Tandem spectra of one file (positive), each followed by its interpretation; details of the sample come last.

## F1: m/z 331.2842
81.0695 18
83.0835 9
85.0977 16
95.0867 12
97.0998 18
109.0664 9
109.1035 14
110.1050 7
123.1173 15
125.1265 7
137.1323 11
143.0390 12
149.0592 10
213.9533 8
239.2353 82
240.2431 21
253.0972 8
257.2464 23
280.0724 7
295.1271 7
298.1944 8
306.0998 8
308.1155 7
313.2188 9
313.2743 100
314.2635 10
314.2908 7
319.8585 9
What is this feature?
Level 3: C19H38O4 | [M+H]+ | MG 16:0 or isomer. Ambiguous: Ceratodictyol fits too. Belongs to monoacylglycerol. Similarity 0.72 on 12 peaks. Eluted at 9.4 min.
Assigned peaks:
81.0695 C6H9+
95.0867 C7H11+
97.0998 C7H13+
123.1173 C9H15+
137.1323 C10H17+
239.2353 C16H31O+ (C3H8O3 lost)
257.2464 C16H33O2+ (C3H6O2 lost)
313.2743 C19H37O3+ (H2O lost)

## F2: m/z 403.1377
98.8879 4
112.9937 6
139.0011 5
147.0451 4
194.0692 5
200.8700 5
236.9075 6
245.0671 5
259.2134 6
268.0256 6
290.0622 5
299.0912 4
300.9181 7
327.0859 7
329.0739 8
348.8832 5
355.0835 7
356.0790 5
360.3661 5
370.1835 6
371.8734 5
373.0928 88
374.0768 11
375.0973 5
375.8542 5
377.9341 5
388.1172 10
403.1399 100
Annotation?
Likely formula C21H22O8 ([M+H]+, ion C21H23O8+). Class: Flavonoids. Confidence 0.93. Eluted at 5.3 min.
Ranked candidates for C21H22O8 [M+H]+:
Hexamethylquercetagetin, COc1ccc(-c2oc3cc(OC)c(OC)c(OC)c3c(=O)c2OC)cc1OC (7%)
COc1ccc(OC)c(-c2cc(=O)c3c(OC)c(OC)c(OC)c(OC)c3o2)c1 (4%)
other (89%)
Assigned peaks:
147.0451 C9H7O2+
245.0671 C10H13O7+
299.0912 C17H15O5+
327.0859 C18H15O6+ (C3H8O2 lost)
355.0835 C19H15O7+ (C2H8O lost)
373.0928 C19H17O8+ (C2H6 lost)
403.1399 precursor

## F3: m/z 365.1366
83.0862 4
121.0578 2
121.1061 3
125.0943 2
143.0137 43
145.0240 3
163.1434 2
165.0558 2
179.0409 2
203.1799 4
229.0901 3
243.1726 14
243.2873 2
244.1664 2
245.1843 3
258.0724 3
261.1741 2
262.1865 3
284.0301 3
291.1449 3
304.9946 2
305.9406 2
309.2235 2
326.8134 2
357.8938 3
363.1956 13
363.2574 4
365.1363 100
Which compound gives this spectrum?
Composition C20H22NaO5+; not identified further. Class: Coumarins and derivatives. Another ion of the same compound would help confirm this. Confidence 0.97. Eluted at 7.1 min.
Assigned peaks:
83.0862 C6H11+
125.0943 C6H14NaO+
165.0558 C9H9O3+
365.1363 precursor

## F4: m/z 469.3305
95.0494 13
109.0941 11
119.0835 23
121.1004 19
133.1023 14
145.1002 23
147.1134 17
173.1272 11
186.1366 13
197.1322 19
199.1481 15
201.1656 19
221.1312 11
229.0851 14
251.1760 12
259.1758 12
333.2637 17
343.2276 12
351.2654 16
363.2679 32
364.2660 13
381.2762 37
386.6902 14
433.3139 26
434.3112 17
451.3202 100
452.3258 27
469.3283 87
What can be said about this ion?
Composition C30H45O4+; not identified further. Confidence 0.97. Eluted at 7.3 min.
Assigned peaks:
95.0494 C6H7O+
121.1004 C9H13+
133.1023 C10H13+
145.1002 C11H13+
197.1322 C15H17+
199.1481 C15H19+
221.1312 C17H17+
229.0851 C14H13O3+
343.2276 C22H31O3+
351.2654 C25H35O+
363.2679 C26H35O+
381.2762 C26H37O2+ (C4H8O2 lost)
451.3202 C30H43O3+ (H2O lost)
469.3283 precursor

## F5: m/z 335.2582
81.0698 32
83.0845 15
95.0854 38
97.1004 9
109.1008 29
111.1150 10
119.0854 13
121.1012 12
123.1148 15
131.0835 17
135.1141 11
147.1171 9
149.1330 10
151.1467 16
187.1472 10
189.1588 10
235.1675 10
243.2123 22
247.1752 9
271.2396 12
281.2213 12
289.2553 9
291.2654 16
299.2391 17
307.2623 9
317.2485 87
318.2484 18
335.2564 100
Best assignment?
Composition C21H35O3+; not identified further. Confidence 0.99. Eluted at 9.8 min.
Assigned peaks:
81.0698 C6H9+
83.0845 C6H11+
95.0854 C7H11+
97.1004 C7H13+
109.1008 C8H13+
119.0854 C9H11+
121.1012 C9H13+
147.1171 C11H15+
149.1330 C11H17+
151.1467 C11H19+
187.1472 C14H19+
235.1675 C15H23O2+
243.2123 C18H27+ (C3H8O3 lost)
271.2396 C20H31+ (CH2O2 + H2O lost)
291.2654 C20H35O+ (CO2 lost)
299.2391 C21H31O+ (2 H2O lost)
307.2623 C20H35O2+ (CO lost)
317.2485 C21H33O2+ (H2O lost)
335.2564 precursor

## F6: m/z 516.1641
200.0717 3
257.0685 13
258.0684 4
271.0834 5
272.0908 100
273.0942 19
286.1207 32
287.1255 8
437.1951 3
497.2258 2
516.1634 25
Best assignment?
Likely formula C29H25NO8 ([M+H]+, ion C29H26NO8+). Class: Quinolines and derivatives. Confidence 0.96. Eluted at 6.3 min.
Ranked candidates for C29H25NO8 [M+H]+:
Neoacrimarine G, COc1cc(O)c2c(=O)c3cccc(OC4c5c(ccc6ccc(=O)oc56)OC(C)(C)C4O)c3n(C)c2c1 (46%)
COc1ccc2c(=O)c3ccc(O)c(OC4c5c(ccc6ccc(=O)oc56)OC(C)(C)C4O)c3n(C)c2c1 (in silico) (3%)
other (51%)
Assigned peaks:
272.0908 C15H14NO4+
286.1207 C20H16NO+
516.1634 precursor

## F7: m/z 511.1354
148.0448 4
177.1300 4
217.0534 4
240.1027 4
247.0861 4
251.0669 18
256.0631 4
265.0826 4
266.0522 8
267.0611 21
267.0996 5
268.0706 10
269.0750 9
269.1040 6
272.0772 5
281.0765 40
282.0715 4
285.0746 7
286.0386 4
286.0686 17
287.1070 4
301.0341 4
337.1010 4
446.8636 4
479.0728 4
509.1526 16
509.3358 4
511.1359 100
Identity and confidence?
Composition C28H24NaO8+; not identified further. Class: Coumarins and derivatives. Another ion of the same compound would help confirm this. Confidence 0.95. Eluted at 6.4 min.
Assigned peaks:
251.0669 C14H12NaO3+
265.0826 C15H14NaO3+
267.0611 C14H12NaO4+
269.1040 C13H17O6+
281.0765 C15H14NaO4+
287.1070 C20H15O2+
511.1359 precursor

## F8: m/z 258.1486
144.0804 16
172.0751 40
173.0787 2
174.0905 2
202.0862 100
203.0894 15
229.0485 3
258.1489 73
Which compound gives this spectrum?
Likely formula C16H19NO2 ([M+H]+, ion C16H20NO2+). Class: Quinolines and derivatives. Confidence 0.85. Eluted at 6.3 min.
Ranked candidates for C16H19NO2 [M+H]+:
4-methoxy-1-methyl-3-(3-methylbut-2-enyl)quinolin-2-one, COc1c(CC=C(C)C)c(=O)n(C)c2ccccc12 (31%)
other (69%)
Assigned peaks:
144.0804 C10H10N+
172.0751 C11H10NO+ (C5H10O lost)
202.0862 C12H12NO2+ (C4H8 lost)
258.1489 precursor

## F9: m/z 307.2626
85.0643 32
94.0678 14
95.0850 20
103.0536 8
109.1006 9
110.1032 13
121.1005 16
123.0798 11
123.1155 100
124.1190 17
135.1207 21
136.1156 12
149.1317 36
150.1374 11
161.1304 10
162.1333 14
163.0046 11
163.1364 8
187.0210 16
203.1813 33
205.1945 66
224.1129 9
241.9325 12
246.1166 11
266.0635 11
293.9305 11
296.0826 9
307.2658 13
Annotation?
Composition C20H35O2+; not identified further. Confidence 0.93. Eluted at 8.5 min.
Ranked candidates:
2-[(6E)-3,7,11-trimethyldodeca-1,6,10-trien-3-yl]oxyoxane, C=CC(C)(CCC=C(C)CCC=C(C)C)OC1CCCCO1 as [M+H]+ (4%)
2-[(2E,6E)-3,7,11-trimethyldodeca-2,6,10-trienoxy]oxane, CC(C)=CCCC(C)=CCCC(C)=CCOC1CCCCO1 as [M+H]+ (3%)
7-Labdene-13,14,15-triol, CC1=CCC2C(C)(C)CCCC2(C)C1CCC(C)(O)C(O)CO as [M+H-H2O]+ (3%)
other (90%)
Assigned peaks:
85.0643 C5H9O+
95.0850 C7H11+
103.0536 C8H7+
109.1006 C8H13+
121.1005 C9H13+
123.0798 C8H11O+
123.1155 C9H15+
149.1317 C11H17+
205.1945 C15H25+
307.2658 precursor

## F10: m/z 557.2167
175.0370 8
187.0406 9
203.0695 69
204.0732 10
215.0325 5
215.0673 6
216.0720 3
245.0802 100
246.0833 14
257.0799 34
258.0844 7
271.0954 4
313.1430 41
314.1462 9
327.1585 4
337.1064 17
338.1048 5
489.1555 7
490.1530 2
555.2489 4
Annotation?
Likely formula C33H32O8 ([M+H]+, ion C33H33O8+). Class: Coumarins and derivatives. Confidence 0.96. Eluted at 8.0 min.
Ranked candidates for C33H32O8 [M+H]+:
C=CC(C)(C)c1c2c(c(OC3c4c(ccc5ccc(=O)oc45)OC(C)(C)C3O)c3ccc(=O)oc13)C=CC(C)(C)O2 (18%)
other (82%)
Assigned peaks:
203.0695 C12H11O3+
215.0325 C12H7O4+
245.0802 C14H13O4+
257.0799 C15H13O4+
313.1430 C19H21O4+
327.1585 C20H23O4+
337.1064 C20H17O5+
489.1555 C28H25O8+ (C5H8 lost)

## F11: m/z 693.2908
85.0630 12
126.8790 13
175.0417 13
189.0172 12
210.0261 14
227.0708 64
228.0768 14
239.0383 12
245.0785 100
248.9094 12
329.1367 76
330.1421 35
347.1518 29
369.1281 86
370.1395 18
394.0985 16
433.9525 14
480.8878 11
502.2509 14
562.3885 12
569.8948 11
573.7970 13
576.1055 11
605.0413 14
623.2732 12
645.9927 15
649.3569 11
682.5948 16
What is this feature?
Composition C38H45O12+; not identified further. Class: Coumarins and derivatives. Another ion of the same compound would help confirm this. Confidence 0.91. Eluted at 6.0 min.
Assigned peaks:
227.0708 C14H11O3+
239.0383 C7H11O9+
245.0785 C14H13O4+
329.1367 C19H21O5+
347.1518 C12H27O11+
369.1281 C28H17O+

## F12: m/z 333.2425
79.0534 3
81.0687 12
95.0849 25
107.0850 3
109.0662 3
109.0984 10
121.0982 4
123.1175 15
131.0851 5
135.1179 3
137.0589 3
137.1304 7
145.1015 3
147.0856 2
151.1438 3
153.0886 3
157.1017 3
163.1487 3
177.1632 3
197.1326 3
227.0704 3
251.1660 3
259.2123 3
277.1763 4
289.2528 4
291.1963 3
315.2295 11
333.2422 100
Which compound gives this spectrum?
Composition C21H33O3+; not identified further. Confidence 0.95. Eluted at 9.2 min.
Assigned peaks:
79.0534 C6H7+
81.0687 C6H9+
95.0849 C7H11+
107.0850 C8H11+
123.1175 C9H15+
131.0851 C10H11+
135.1179 C10H15+
137.0589 C8H9O2+
145.1015 C11H13+
157.1017 C12H13+
163.1487 C12H19+
177.1632 C13H21+
251.1660 C15H23O3+ (C6H10 lost)
289.2528 C20H33O+ (CO2 lost)
291.1963 C18H27O3+ (C3H6 lost)
315.2295 C21H31O2+ (H2O lost)
333.2422 precursor

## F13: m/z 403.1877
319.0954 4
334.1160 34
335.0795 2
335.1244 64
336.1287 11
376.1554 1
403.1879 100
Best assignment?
Likely formula C24H28O4 ([M+Na]+, ion C24H28NaO4+). Confidence 0.98. Eluted at 9.3 min.
Ranked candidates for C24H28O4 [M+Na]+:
Ponfolin, C=CC(C)(C)Oc1c2c(c(C(C)(C)C=C)c3oc(=O)ccc13)OC(C)(C)C=C2 (26%)
Clausarin, C=CC(C)(C)c1cc2c(O)c3c(c(C(C)(C)C=C)c2oc1=O)OC(C)(C)C=C3 (4%)
other (70%)
Assigned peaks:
319.0954 C18H16NaO4+ (C6H12 lost)
335.1244 C19H20NaO4+ (C5H8 lost)
403.1879 precursor

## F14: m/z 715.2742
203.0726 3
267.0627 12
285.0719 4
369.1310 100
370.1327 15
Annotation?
Composition C38H44NaO12+; not identified further. Class: Coumarins and derivatives. Confidence 1.00. Eluted at 5.9 min.

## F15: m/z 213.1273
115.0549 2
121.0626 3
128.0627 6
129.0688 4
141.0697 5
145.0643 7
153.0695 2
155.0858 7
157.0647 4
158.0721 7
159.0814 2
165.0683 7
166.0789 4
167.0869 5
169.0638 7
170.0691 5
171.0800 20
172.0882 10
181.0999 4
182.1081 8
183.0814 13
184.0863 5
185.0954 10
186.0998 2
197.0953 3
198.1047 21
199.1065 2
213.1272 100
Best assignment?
Composition C15H17O+; not identified further. Confidence 1.00. Eluted at 6.0 min.
Assigned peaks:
115.0549 C9H7+ (C6H10O lost)
129.0688 C10H9+ (C5H8O lost)
141.0697 C11H9+ (C4H8O lost)
145.0643 C10H9O+ (C5H8 lost)
153.0695 C12H9+ (C3H8O lost)
155.0858 C12H11+ (C3H6O lost)
157.0647 C11H9O+ (C4H8 lost)
159.0814 C11H11O+ (C4H6 lost)
165.0683 C13H9+ (C2H8O lost)
169.0638 C12H9O+ (C3H8 lost)
171.0800 C12H11O+ (C3H6 lost)
181.0999 C14H13+ (CH4O lost)
183.0814 C13H11O+ (C2H6 lost)
185.0954 C13H13O+ (C2H4 lost)
197.0953 C14H13O+ (CH4 lost)
213.1272 precursor

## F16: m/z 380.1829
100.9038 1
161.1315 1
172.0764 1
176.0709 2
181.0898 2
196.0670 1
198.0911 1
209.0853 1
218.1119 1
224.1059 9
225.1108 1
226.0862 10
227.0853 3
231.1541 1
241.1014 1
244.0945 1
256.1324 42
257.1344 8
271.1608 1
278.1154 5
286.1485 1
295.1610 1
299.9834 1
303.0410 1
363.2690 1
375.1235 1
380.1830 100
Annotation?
Likely formula C21H27NO4 ([M+Na]+, ion C21H27NNaO4+). Class: Quinolines and derivatives. Confidence 0.91. Eluted at 7.5 min.
Assigned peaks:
176.0709 C10H10NO2+
226.0862 C14H12NO2+
227.0853 C18H11+
380.1830 precursor

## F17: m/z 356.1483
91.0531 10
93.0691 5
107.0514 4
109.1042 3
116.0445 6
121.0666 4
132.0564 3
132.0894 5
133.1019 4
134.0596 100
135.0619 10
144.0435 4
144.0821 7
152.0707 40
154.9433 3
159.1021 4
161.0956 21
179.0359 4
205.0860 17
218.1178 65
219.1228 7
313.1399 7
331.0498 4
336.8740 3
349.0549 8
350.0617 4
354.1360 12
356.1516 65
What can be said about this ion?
Likely formula C20H21NO5 ([M+H]+, ion C20H22NO5+). Confidence 0.90. Eluted at 7.1 min.
Assigned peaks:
91.0531 C7H7+
93.0691 C7H9+
134.0596 C8H8NO+
144.0821 C10H10N+
152.0707 C8H10NO2+
161.0956 C11H13O+
205.0860 C12H13O3+
218.1178 C13H16NO2+
356.1516 precursor

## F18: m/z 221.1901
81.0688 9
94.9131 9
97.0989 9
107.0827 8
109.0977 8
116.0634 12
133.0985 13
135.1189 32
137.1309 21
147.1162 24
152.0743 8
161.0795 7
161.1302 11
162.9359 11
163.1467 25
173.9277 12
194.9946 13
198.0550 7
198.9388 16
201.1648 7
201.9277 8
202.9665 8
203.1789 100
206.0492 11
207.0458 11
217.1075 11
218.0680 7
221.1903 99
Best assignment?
Composition C15H25O+; not identified further. Confidence 1.00. Eluted at 7.5 min.
Assigned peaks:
81.0688 C6H9+
137.1309 C10H17+ (C5H8O lost)
147.1162 C11H15+ (C4H10O lost)
163.1467 C12H19+ (C3H6O lost)
203.1789 C15H23+ (H2O lost)
221.1903 precursor

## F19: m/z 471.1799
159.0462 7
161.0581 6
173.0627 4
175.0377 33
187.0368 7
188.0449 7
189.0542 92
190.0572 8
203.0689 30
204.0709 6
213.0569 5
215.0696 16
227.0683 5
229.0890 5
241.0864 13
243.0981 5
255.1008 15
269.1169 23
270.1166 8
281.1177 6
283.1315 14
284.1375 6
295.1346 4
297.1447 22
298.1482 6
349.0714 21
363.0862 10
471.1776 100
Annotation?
Likely formula C29H26O6 ([M+H]+, ion C29H27O6+). Class: Coumarins and derivatives. Confidence 0.92. Eluted at 6.8 min.
Assigned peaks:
161.0581 C10H9O2+
175.0377 C10H7O3+
189.0542 C11H9O3+
203.0689 C12H11O3+
215.0696 C13H11O3+
227.0683 C14H11O3+
241.0864 C15H13O3+
255.1008 C16H15O3+
269.1169 C17H17O3+
281.1177 C18H17O3+
283.1315 C18H19O3+
295.1346 C19H19O3+
349.0714 C20H13O6+
363.0862 C21H15O6+
471.1776 precursor

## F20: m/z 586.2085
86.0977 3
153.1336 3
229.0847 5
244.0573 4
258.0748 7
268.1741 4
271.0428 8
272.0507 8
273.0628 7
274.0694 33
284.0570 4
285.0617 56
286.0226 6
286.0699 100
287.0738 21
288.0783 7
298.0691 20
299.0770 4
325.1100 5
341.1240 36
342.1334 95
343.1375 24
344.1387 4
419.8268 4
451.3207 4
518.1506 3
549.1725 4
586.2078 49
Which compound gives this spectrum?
Likely formula C33H31NO9 ([M+H]+, ion C33H32NO9+). Class: Quinolines and derivatives. Confidence 0.94. Eluted at 6.8 min.
Assigned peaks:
229.0847 C14H13O3+
258.0748 C14H12NO4+
271.0428 C11H11O8+
274.0694 C14H12NO5+
284.0570 C15H10NO5+
285.0617 C12H13O8+
286.0699 C15H12NO5+
298.0691 C16H12NO5+
341.1240 C16H21O8+
342.1334 C19H20NO5+
586.2078 precursor

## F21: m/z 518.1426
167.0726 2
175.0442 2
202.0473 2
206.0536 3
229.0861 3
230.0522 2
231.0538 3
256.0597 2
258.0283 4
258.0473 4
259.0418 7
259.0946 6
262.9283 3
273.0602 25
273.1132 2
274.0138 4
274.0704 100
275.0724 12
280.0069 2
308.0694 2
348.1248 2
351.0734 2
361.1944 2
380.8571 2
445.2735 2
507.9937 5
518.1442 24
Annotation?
Likely formula C28H23NO9 ([M+H]+, ion C28H24NO9+). Class: Quinolines and derivatives. Confidence 0.93. Eluted at 5.2 min.
Ranked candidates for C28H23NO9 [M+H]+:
COc1cc(O)c2c(=O)c3ccc(O)c(OC4c5c(ccc6ccc(=O)oc56)OC(C)(C)C4O)c3[nH]c2c1 (25%)
Cn1c2cc(O)cc(O)c2c(=O)c2ccc(O)c(OC3c4c(ccc5ccc(=O)oc45)OC(C)(C)C3O)c21 (in silico) (3%)
other (72%)
Assigned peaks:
259.0946 C15H15O4+
273.0602 C11H13O8+
274.0704 C14H12NO5+
518.1442 precursor

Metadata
Species: Citrus sinensis
Mass spectrometer: maXis 4G
Preparation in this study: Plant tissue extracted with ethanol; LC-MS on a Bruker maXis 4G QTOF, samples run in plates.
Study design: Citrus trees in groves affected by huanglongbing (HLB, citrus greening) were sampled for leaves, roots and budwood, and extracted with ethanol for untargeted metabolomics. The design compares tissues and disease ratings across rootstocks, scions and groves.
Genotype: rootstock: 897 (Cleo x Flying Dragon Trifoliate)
Hlb disease rating: 4.5
Material: Roots
Strain: Ruby Red
Health: Sick
Study: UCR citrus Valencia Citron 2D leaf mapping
